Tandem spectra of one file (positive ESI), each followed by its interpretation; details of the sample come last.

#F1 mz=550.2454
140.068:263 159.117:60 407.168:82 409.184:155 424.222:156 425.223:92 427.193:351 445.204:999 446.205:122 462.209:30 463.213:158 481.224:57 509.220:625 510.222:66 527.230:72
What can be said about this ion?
Unassigned. tR 4.7 min.

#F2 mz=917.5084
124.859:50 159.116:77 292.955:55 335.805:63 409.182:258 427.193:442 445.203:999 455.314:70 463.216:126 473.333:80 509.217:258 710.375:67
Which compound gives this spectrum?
Unassigned. tR 4.7 min.

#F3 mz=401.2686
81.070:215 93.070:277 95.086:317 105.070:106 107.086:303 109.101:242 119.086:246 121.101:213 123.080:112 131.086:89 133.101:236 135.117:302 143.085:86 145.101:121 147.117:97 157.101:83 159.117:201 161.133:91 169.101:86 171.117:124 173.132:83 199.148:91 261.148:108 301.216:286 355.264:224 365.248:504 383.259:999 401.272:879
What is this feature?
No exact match. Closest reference: a known compound, COC(=O)CCC(C)C1CCC2C3CC(=O)C4CC(O)CCC4(C)C3CCC12C ([M+H]+ 405.2999), shifted by -4.0313 (-H4). Likely C25H36O4, observed as [M+H]+. The formula is firmer than the structure. tR 4.8 min.
Peak assignments: 401.272 C25H37O4+ (precursor) | 383.259 C25H35O3+ (H2O lost) | 365.248 C25H33O2+ (2 H2O lost) | 355.264 C24H35O2+ (CH2O2 lost) | 199.148 C15H19+ | 173.132 C13H17+ | 171.117 C13H15+ | 169.101 C13H13+ | 161.133 C12H17+ | 159.117 C12H15+ | 157.101 C12H13+ | 147.117 C11H15+ | 145.101 C11H13+ | 143.085 C11H11+ | 135.117 C10H15+ | 133.101 C10H13+ | 131.086 C10H11+ | 123.080 C8H11O+ | 121.101 C9H13+ | 119.086 C9H11+ | 109.101 C8H13+ | 107.086 C8H11+ | 105.070 C8H9+ | 95.086 C7H11+ | 93.070 C7H9+ | 81.070 C6H9+

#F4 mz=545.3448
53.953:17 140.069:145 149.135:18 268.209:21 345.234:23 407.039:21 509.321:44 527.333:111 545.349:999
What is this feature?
Unassigned. tR 4.8 min.

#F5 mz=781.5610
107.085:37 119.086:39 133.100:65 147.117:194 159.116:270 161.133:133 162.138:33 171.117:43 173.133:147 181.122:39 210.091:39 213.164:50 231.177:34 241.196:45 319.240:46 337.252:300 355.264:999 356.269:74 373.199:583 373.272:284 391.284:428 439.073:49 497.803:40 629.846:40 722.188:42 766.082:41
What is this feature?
The ion is C48H77O8+. (p = 0.98). tR 4.8 min.
Peak assignments: 391.284 C24H39O4+ | 373.272 C24H37O3+ | 373.199 C22H29O5+ | 355.264 C24H35O2+ | 337.252 C24H33O+ | 241.196 C18H25+ | 213.164 C16H21+ | 173.133 C13H17+ | 171.117 C13H15+ | 161.133 C12H17+ | 159.116 C12H15+ | 147.117 C11H15+ | 133.100 C10H13+
Ranked candidates for C24H38O4 [2M+H]+: CC(CCC(=O)O)C1CCC2C3CC(=O)C4CC(O)CCC4(C)C3CCC12C 0.30 | 3beta,7beta-Dihydroxychol-5-en-24-oic Acid, CC(CCC(=O)O)C1CCC2C3C(O)C=C4CC(O)CCC4(C)C3CCC12C 0.13 | 3beta-Hydroxy-11-oxo-5beta-cholan-24-oic Acid, CC(CCC(=O)O)C1CCC2C3CCC4CC(O)CCC4(C)C3C(=O)CC12C 0.04 | other 0.53

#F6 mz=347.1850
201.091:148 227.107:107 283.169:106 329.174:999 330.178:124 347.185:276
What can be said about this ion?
Likely formula C20H26O5 ([M+H]+, ion C20H27O5+). Class: Prenol lipids. (p = 0.99). tR 4.8 min.
Peak assignments: 347.185 C20H27O5+ (precursor) | 329.174 C20H25O4+ (H2O lost) | 283.169 C19H23O2+ (CH2O2 + H2O lost) | 227.107 C15H15O2+ (C5H12O3 lost) | 201.091 C13H13O2+ (C7H14O3 lost)

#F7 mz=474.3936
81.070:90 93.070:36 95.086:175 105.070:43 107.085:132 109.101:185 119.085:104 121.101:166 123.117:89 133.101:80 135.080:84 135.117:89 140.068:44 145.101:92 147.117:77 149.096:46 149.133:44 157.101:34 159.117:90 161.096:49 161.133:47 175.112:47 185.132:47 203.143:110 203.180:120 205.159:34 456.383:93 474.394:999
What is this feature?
The ion is C30H52NO3+. Class: Prenol lipids. (p = 1.00). tR 4.8 min.
Peak assignments: 474.394 C30H52NO3+ (precursor) | 456.383 C30H50NO2+ (H2O lost) | 205.159 C14H21O+ | 203.180 C15H23+ | 203.143 C14H19O+ | 185.132 C14H17+ | 175.112 C12H15O+ | 161.133 C12H17+ | 161.096 C11H13O+ | 159.117 C12H15+ | 157.101 C12H13+ | 149.133 C11H17+ | 149.096 C10H13O+ | 147.117 C11H15+ | 145.101 C11H13+ | 135.117 C10H15+ | 135.080 C9H11O+ | 133.101 C10H13+ | 123.117 C9H15+ | 121.101 C9H13+ | 119.085 C9H11+ | 109.101 C8H13+ | 107.085 C8H11+ | 105.070 C8H9+ | 95.086 C7H11+ | 93.070 C7H9+ | 81.070 C6H9+

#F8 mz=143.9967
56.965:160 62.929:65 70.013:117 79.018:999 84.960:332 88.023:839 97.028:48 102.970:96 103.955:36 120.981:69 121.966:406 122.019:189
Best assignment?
Unassigned. tR 4.8 min.

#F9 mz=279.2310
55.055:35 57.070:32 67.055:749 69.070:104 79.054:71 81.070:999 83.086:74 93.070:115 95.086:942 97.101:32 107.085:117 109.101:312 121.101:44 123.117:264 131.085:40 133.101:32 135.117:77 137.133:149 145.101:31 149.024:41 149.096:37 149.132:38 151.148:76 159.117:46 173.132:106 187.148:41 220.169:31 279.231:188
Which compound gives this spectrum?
The ion is C18H31O2+. Class: Fatty Acyls. (p = 1.00). tR 4.8 min.
Peak assignments: 279.231 C18H31O2+ (precursor) | 151.148 C11H19+ (C7H12O2 lost) | 137.133 C10H17+ (C8H14O2 lost) | 135.117 C10H15+ (C8H16O2 lost) | 131.085 C10H11+ (C8H20O2 lost) | 123.117 C9H15+ (C9H16O2 lost) | 121.101 C9H13+ (C9H18O2 lost) | 109.101 C8H13+ (C10H18O2 lost) | 107.085 C8H11+ (C10H20O2 lost) | 95.086 C7H11+ (C11H20O2 lost) | 93.070 C7H9+ (C11H22O2 lost) | 83.086 C6H11+ (C12H20O2 lost) | 81.070 C6H9+ (C12H22O2 lost) | 79.054 C6H7+ | 69.070 C5H9+ | 67.055 C5H7+

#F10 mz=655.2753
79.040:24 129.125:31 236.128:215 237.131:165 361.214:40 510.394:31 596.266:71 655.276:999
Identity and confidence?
Unassigned. tR 4.9 min.

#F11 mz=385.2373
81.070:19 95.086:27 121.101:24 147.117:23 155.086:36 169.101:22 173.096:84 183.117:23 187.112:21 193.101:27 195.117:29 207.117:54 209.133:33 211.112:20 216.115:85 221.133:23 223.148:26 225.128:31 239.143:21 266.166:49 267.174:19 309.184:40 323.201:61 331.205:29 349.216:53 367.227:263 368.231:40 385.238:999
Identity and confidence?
The ion is C24H33O4+. Class: Steroids and steroid derivatives. (p = 0.99). tR 4.9 min.
Peak assignments: 385.238 C24H33O4+ (precursor) | 367.227 C24H31O3+ (H2O lost) | 349.216 C24H29O2+ (2 H2O lost) | 331.205 C24H27O+ (3 H2O lost) | 323.201 C22H27O2+ (C2H6O2 lost) | 309.184 C21H25O2+ (C3H8O2 lost) | 267.174 C19H23O+ (C5H10O3 lost) | 266.166 C19H22O+• | 239.143 C17H19O+ (C7H14O3 lost) | 225.128 C16H17O+ (C8H16O3 lost) | 223.148 C17H19+ (C7H14O4 lost) | 221.133 C17H17+ (C7H16O4 lost) | 216.115 C14H16O2+• | 211.112 C15H15O+ (C9H18O3 lost) | 209.133 C16H17+ (C8H16O4 lost) | 207.117 C16H15+ (C8H18O4 lost) | 195.117 C15H15+ (C9H18O4 lost) | 193.101 C15H13+ (C9H20O4 lost) | 187.112 C13H15O+ (C11H18O3 lost) | 183.117 C14H15+ | 173.096 C12H13O+ | 169.101 C13H13+ | 155.086 C12H11+ | 147.117 C11H15+ | 121.101 C9H13+ | 95.086 C7H11+ | 81.070 C6H9+

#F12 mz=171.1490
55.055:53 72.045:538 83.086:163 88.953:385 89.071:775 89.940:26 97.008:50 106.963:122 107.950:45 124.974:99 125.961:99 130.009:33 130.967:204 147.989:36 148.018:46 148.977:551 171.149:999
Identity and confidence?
The ion is C9H19N2O+. (p = 0.96). tR 4.9 min.
Peak assignments: 171.149 C9H19N2O+ (precursor) | 89.071 C3H9N2O+ (C6H10 lost) | 83.086 C6H11+ (C3H8N2O lost) | 72.045 C3H6NO+ (C6H13N lost) | 55.055 C4H7+ (C5H12N2O lost)
Ranked candidates for C9H18N2O [M+H]+: 3-Cyclohexyl-1,1-dimethylurea, CN(C)C(=O)NC1CCCCC1 0.37 | other 0.63

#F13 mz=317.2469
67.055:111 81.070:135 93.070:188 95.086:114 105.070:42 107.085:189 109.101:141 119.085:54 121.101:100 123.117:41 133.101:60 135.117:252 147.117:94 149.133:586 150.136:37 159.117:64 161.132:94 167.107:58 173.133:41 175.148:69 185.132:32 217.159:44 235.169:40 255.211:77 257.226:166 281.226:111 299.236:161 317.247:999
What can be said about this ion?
The ion is C21H33O2+. (p = 1.00). tR 4.9 min.
Peak assignments: 317.247 C21H33O2+ (precursor) | 299.236 C21H31O+ (H2O lost) | 281.226 C21H29+ (2 H2O lost) | 257.226 C19H29+ (C2H4O2 lost) | 255.211 C19H27+ (C2H6O2 lost) | 235.169 C15H23O2+ (C6H10 lost) | 217.159 C15H21O+ (C6H12O lost) | 185.132 C14H17+ (C7H16O2 lost) | 175.148 C13H19+ (C8H14O2 lost) | 173.133 C13H17+ (C8H16O2 lost) | 167.107 C10H15O2+ (C11H18 lost) | 161.132 C12H17+ (C9H16O2 lost) | 159.117 C12H15+ (C9H18O2 lost) | 149.133 C11H17+ (C10H16O2 lost) | 147.117 C11H15+ (C10H18O2 lost) | 135.117 C10H15+ (C11H18O2 lost) | 133.101 C10H13+ (C11H20O2 lost) | 123.117 C9H15+ (C12H18O2 lost) | 121.101 C9H13+ (C12H20O2 lost) | 119.085 C9H11+ (C12H22O2 lost) | 109.101 C8H13+ | 107.085 C8H11+ | 105.070 C8H9+ | 95.086 C7H11+ | 93.070 C7H9+ | 81.070 C6H9+ | 67.055 C5H7+

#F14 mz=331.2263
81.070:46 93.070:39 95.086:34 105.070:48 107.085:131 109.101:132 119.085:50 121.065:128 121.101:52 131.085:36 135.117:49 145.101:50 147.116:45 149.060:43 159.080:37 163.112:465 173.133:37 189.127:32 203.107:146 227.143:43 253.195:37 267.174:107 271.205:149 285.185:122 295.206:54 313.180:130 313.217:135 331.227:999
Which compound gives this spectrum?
The ion is C21H31O3+. (p = 1.00). tR 4.9 min.
Peak assignments: 331.227 C21H31O3+ (precursor) | 313.217 C21H29O2+ (H2O lost) | 295.206 C21H27O+ (2 H2O lost) | 285.185 C19H25O2+ (C2H6O lost) | 271.205 C19H27O+ (C2H4O2 lost) | 267.174 C19H23O+ (C2H8O2 lost) | 253.195 C19H25+ (C2H6O3 lost) | 227.143 C16H19O+ (C5H12O2 lost) | 203.107 C13H15O2+ (C8H16O lost) | 189.127 C13H17O+ (C8H14O2 lost) | 173.133 C13H17+ (C8H14O3 lost) | 163.112 C11H15O+ (C10H16O2 lost) | 159.080 C11H11O+ (C10H20O2 lost) | 149.060 C9H9O2+ (C12H22O lost) | 147.116 C11H15+ (C10H16O3 lost) | 145.101 C11H13+ (C10H18O3 lost) | 135.117 C10H15+ (C11H16O3 lost) | 131.085 C10H11+ | 121.101 C9H13+ | 121.065 C8H9O+ | 119.085 C9H11+ | 109.101 C8H13+ | 107.085 C8H11+ | 105.070 C8H9+ | 95.086 C7H11+ | 93.070 C7H9+ | 81.070 C6H9+

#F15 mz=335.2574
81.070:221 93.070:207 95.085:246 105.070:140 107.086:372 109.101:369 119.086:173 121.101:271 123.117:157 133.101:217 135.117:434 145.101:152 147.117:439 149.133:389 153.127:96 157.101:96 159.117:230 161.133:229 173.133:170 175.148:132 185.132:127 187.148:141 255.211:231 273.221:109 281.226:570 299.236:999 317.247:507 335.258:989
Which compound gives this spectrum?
[M+H]+ of C21H34O3. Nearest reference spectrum 11-Keto-pregnanediol, CC(O)C1CCC2C3CCC4CC(O)CCC4(C)C3C(=O)CC12C; the fit is partial, so an isomer is as likely. Class: Lipids and lipid-like molecules / Steroids and steroid derivatives. tR 4.9 min.
Peak assignments: 335.258 C21H35O3+ (precursor) | 317.247 C21H33O2+ (H2O lost) | 299.236 C21H31O+ (2 H2O lost) | 281.226 C21H29+ (3 H2O lost) | 255.211 C19H27+ (C2H8O3 lost) | 187.148 C14H19+ (C7H16O3 lost) | 175.148 C13H19+ (C8H16O3 lost) | 173.133 C13H17+ (C8H18O3 lost) | 161.133 C12H17+ (C9H18O3 lost) | 159.117 C12H15+ (C9H20O3 lost) | 157.101 C12H13+ (C9H22O3 lost) | 149.133 C11H17+ (C10H18O3 lost) | 147.117 C11H15+ (C10H20O3 lost) | 145.101 C11H13+ (C10H22O3 lost) | 135.117 C10H15+ | 133.101 C10H13+ | 123.117 C9H15+ | 121.101 C9H13+ | 119.086 C9H11+ | 109.101 C8H13+ | 107.086 C8H11+ | 105.070 C8H9+ | 95.085 C7H11+

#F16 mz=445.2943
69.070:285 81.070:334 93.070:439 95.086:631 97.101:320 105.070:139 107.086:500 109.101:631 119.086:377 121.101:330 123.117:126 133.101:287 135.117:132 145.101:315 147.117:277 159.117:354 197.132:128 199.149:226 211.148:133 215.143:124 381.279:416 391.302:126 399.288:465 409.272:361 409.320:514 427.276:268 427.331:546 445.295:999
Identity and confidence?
The ion is C27H41O5+. (p = 0.96). tR 5.0 min.
Peak assignments: 445.295 C27H41O5+ (precursor) | 409.272 C27H37O3+ (2 H2O lost) | 399.288 C26H39O3+ (CH2O2 lost) | 381.279 C26H37O2+ (CH2O2 + H2O lost) | 215.143 C15H19O+ | 211.148 C16H19+ | 199.149 C15H19+ | 197.132 C15H17+ | 159.117 C12H15+ | 147.117 C11H15+ | 145.101 C11H13+ | 135.117 C10H15+ | 133.101 C10H13+ | 123.117 C9H15+ | 121.101 C9H13+ | 119.086 C9H11+ | 109.101 C8H13+ | 107.086 C8H11+ | 105.070 C8H9+ | 97.101 C7H13+ | 95.086 C7H11+ | 93.070 C7H9+ | 81.070 C6H9+ | 69.070 C5H9+

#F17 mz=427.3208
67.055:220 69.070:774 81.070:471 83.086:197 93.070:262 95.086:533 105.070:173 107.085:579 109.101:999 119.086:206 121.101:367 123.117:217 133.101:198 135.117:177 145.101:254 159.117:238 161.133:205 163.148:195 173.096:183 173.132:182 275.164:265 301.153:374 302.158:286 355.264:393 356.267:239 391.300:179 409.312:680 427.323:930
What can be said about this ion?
Best ion formula, uncertain: C28H43O3+. (p = 0.74). tR 5.0 min.
Peak assignments: 427.323 C28H43O3+ (precursor) | 409.312 C28H41O2+ (H2O lost) | 391.300 C28H39O+ (2 H2O lost) | 355.264 C24H35O2+ (C4H8O lost) | 275.164 C17H23O3+ (C11H20 lost) | 173.132 C13H17+ | 173.096 C12H13O+ | 163.148 C12H19+ | 161.133 C12H17+ | 159.117 C12H15+ | 145.101 C11H13+ | 135.117 C10H15+ | 133.101 C10H13+ | 123.117 C9H15+ | 121.101 C9H13+ | 119.086 C9H11+ | 109.101 C8H13+ | 107.085 C8H11+ | 105.070 C8H9+ | 95.086 C7H11+ | 93.070 C7H9+ | 83.086 C6H11+ | 81.070 C6H9+ | 69.070 C5H9+ | 67.055 C5H7+

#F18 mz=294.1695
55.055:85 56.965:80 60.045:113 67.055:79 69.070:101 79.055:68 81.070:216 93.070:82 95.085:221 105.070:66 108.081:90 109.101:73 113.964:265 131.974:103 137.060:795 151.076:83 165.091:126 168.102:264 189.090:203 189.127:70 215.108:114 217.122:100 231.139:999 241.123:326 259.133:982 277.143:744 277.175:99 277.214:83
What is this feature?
The ion is C16H24NO4+. (p = 0.96). tR 5.0 min.
Peak assignments: 277.143 C16H21O4+ (NH3 lost) | 259.133 C16H19O3+ (H2O + NH3 lost) | 241.123 C16H17O2+ (2 H2O + NH3 lost) | 231.139 C15H19O2+ (CH5NO2 lost) | 217.122 C14H17O2+ (C2H7NO2 lost) | 215.108 C14H15O2+ (C2H9NO2 lost) | 189.127 C13H17O+ (C3H7NO3 lost) | 168.102 C9H14NO2+ (C7H10O2 lost) | 165.091 C10H13O2+ (C6H11NO2 lost) | 151.076 C9H11O2+ (C7H13NO2 lost) | 137.060 C8H9O2+ (C8H15NO2 lost) | 109.101 C8H13+ (C8H11NO4 lost) | 105.070 C8H9+ (C8H15NO4 lost) | 95.085 C7H11+ (C9H13NO4 lost) | 93.070 C7H9+ | 81.070 C6H9+ | 79.055 C6H7+ | 69.070 C5H9+ | 67.055 C5H7+ | 55.055 C4H7+

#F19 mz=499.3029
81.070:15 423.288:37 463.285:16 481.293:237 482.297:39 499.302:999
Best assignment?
Likely formula C28H44O6 ([M+Na]+, ion C28H44NaO6+). (p = 0.98). tR 5.0 min.
Peak assignments: 499.302 C28H44NaO6+ (precursor) | 481.293 C28H42NaO5+ (H2O lost) | 81.070 C6H9+

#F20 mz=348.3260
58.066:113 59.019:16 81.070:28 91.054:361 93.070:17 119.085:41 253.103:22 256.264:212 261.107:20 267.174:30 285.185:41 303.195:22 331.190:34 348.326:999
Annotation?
Likely formula C23H42NO ([M]+, ion C23H42NO+). Class: Benzene and substituted derivatives. (p = 0.92). tR 5.0 min.
Peak assignments: 348.326 C23H42NO+ (precursor) | 256.264 C16H34NO+ (C7H8 lost) | 119.085 C9H11+ | 93.070 C7H9+ | 91.054 C7H7+ | 81.070 C6H9+ | 58.066 C3H8N+
Ranked candidates for C23H42NO [M]+: C[N+](C)(CCCCCCCCCCCCCCO)Cc1ccccc1 (in silico) 0.18 | other 0.82

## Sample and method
Sample origin: Rattus norvegicus
Acquired on: maXis
Study design: Fecal metabolomics of male F344 rats fed a control diet or a prebiotic Test diet, sampled at postnatal days 70 and 91. Some rats were exposed to inescapable tail shock stress before the second sampling. The study asks whether diet and stress change the fecal metabolome.
This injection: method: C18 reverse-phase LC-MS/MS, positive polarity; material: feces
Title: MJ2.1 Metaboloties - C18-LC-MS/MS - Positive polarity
Tags: MJ2.1 metabolites
